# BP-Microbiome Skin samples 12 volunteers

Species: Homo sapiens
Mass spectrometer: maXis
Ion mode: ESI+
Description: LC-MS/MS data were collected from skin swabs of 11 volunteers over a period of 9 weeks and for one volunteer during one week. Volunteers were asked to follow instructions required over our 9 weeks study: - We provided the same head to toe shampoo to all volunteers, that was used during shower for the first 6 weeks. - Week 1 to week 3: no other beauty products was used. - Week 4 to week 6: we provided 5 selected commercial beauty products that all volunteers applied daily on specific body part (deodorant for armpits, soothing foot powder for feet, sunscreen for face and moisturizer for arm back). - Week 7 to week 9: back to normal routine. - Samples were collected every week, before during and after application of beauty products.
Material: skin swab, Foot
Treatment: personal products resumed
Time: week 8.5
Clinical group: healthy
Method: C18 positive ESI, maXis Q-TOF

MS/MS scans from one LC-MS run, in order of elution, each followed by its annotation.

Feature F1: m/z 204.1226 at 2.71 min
158.1169 [100%] "C8H16NO2+ (loss of CH2O2)"
204.1222 [41%] "C9H18NO4+ (precursor)"
186.1115 [22%] "C9H16NO3+ (loss of H2O)"
86.0941 [17%]
126.0648 [12%]
133.1044 [11%]
179.9713 [9%]
185.0985 [9%]
146.0611 [8%]
160.0669 [8%]
132.0949 [7%]
117.1460 [7%]
130.0919 [7%]
141.9958 [7%]
128.0749 [7%]
128.9493 [6%]
156.8388 [2%]
Annotation?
Composition C9H18NO4+; not identified further. Class: Carboxylic acids and derivatives.

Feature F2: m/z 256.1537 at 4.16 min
163.0744 [100%] "C10H11O2+ (loss of C3H11NO2)"
105.0341 [32%] "C7H5O+"
239.1290 [17%] "C13H19O4+ (loss of NH3)"
164.0776 [11%]
240.1316 [6%]
91.0562 [5%]
149.0555 [4%]
106.0530 [4%]
160.1197 [4%]
197.1234 [4%]
157.1152 [3%]
106.0377 [3%]
123.0452 [3%]
221.1420 [3%]
99.0772 [3%]
229.8676 [3%]
117.0879 [3%]
238.1543 [3%]
Which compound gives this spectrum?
C13H22NO4+; most likely C13H18O4 as [M+NH4]+. No structure assigned.
Structure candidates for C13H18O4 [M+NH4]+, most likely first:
1-(2-hydroxypropoxy)propan-2-yl benzoate, CC(O)COCC(C)OC(=O)c1ccccc1 (0.28)
1-(1-hydroxypropan-2-yloxy)propan-2-yl benzoate, CC(CO)OCC(C)OC(=O)c1ccccc1 (0.09)
2-(2-hydroxypropoxy)propyl benzoate, CC(O)COC(C)COC(=O)c1ccccc1 (0.07)
2-(1-hydroxypropan-2-yloxy)propyl benzoate, CC(CO)OC(C)COC(=O)c1ccccc1 (0.03)
not listed (0.53)

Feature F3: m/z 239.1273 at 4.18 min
163.0752 [100%] "C10H11O2+ (loss of C3H8O2)"
105.0326 [56%] "C7H5O+"
164.0764 [20%]
106.0366 [8%]
117.0879 [4%]
105.0537 [4%] "C4H9O3+"
161.0241 [4%]
104.9885 [4%]
90.0668 [4%]
178.1200 [3%]
190.0127 [3%]
97.1025 [3%]
148.0742 [3%]
119.8620 [3%]
Identity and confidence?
C13H19O4+; most likely C13H18O4 as [M+H]+. No structure assigned. Class: Benzene and substituted derivatives.
Structure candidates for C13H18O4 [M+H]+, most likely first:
1-(2-hydroxypropoxy)propan-2-yl benzoate, CC(O)COCC(C)OC(=O)c1ccccc1 (0.30)
3-(3-hydroxypropoxy)propyl benzoate, O=C(OCCCOCCCO)c1ccccc1 (0.12)
2-(2-hydroxypropoxy)propyl benzoate, CC(O)COC(C)COC(=O)c1ccccc1 (0.06)
1-(1-hydroxypropan-2-yloxy)propan-2-yl benzoate, CC(CO)OCC(C)OC(=O)c1ccccc1 (0.06)
2-(1-hydroxypropan-2-yloxy)propyl benzoate, CC(CO)OC(C)COC(=O)c1ccccc1 (0.03)
not listed (0.43)

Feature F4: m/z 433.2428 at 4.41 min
245.1375 [100%] "C12H21O5+"
227.1269 [99%] "C12H19O4+"
415.2346 [67%] "C21H35O8+ (loss of H2O)"
125.0959 [28%] "C8H13O+"
228.1310 [25%]
189.1114 [19%] "C9H17O4+"
416.2415 [18%]
246.1417 [17%]
171.1041 [15%]
397.2195 [14%] "C21H33O7+ (loss of 2 H2O)"
227.1682 [13%]
112.0915 [10%]
175.1134 [9%]
117.0771 [9%]
163.1094 [9%]
126.0982 [9%]
398.8097 [8%]
229.1388 [8%]
Identity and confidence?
Best ion formula, uncertain: C21H37O9+.

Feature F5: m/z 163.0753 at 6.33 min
163.0754 [100%] "C10H11O2+ (precursor)"
105.0332 [46%] "C7H5O+ (loss of C3H6O)"
152.1345 [8%]
106.0391 [7%]
80.9467 [6%]
102.9675 [6%]
105.1353 [4%]
143.9904 [2%]
Identity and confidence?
Composition C10H11O2+; not identified further. May be an in-source fragment.

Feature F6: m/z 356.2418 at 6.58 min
177.0908 [100%] "C11H13O2+"
119.0994 [21%]
147.0818 [17%]
120.0885 [16%]
261.0673 [15%]
178.0883 [15%]
289.2226 [15%]
183.1700 [14%]
142.9570 [13%]
292.1986 [13%]
119.0842 [12%] "C9H11+"
149.0582 [12%] "C9H9O2+"
199.0963 [12%] "C10H15O4+"
159.0726 [11%]
306.0505 [9%]
178.7974 [6%]
What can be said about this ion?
Piperonyl butoxide, CCCCOCCOCCOCc1cc2c(cc1CCC)OCO2 or a close isomer (C19H30O5, [M+NH4]+). Class: Benzodioxoles.
Structure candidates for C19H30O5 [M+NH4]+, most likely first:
Piperonyl butoxide, CCCCOCCOCCOCc1cc2c(cc1CCC)OCO2 (0.44)
not listed (0.56)

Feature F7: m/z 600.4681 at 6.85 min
600.4670 [100%] "C30H66NO10+ (precursor)"
583.4385 [30%] "C30H63O10+ (loss of NH3)"
133.0852 [22%] "C6H13O3+"
89.0595 [11%] "C4H9O2+"
584.4402 [10%]
415.2521 [7%] "C18H39O10+"
301.2781 [7%]
177.1105 [7%] "C8H17O4+"
169.1923 [5%]
213.2146 [5%]
135.1001 [4%] "C6H15O3+"
113.1313 [4%] "C8H17+"
353.2184 [3%]
495.3824 [3%]
229.1512 [3%]
223.1452 [3%]
288.9252 [3%]
409.2596 [3%]
Identity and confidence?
Composition C30H66NO10+; not identified further.

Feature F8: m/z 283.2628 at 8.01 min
265.2520 [100%] "C18H33O+ (loss of H2O)"
247.2417 [61%] "C18H31+ (loss of 2 H2O)"
149.1312 [28%] "C11H17+"
213.1830 [25%] "C13H25O2+ (loss of C5H10)"
283.2618 [24%] "C18H35O2+ (precursor)"
97.1005 [23%] "C7H13+"
85.1002 [23%] "C6H13+"
266.2536 [23%]
163.1481 [22%]
195.1738 [21%] "C13H23O+ (loss of C5H12O)"
139.1109 [20%] "C9H15O+"
135.1160 [18%] "C10H15+"
167.1423 [18%] "C11H19O+"
121.1010 [17%] "C9H13+"
171.1365 [17%] "C10H19O2+"
125.0956 [16%] "C8H13O+"
157.1213 [16%] "C9H17O2+"
191.1803 [16%]
What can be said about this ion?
Composition C18H35O2+; not identified further.
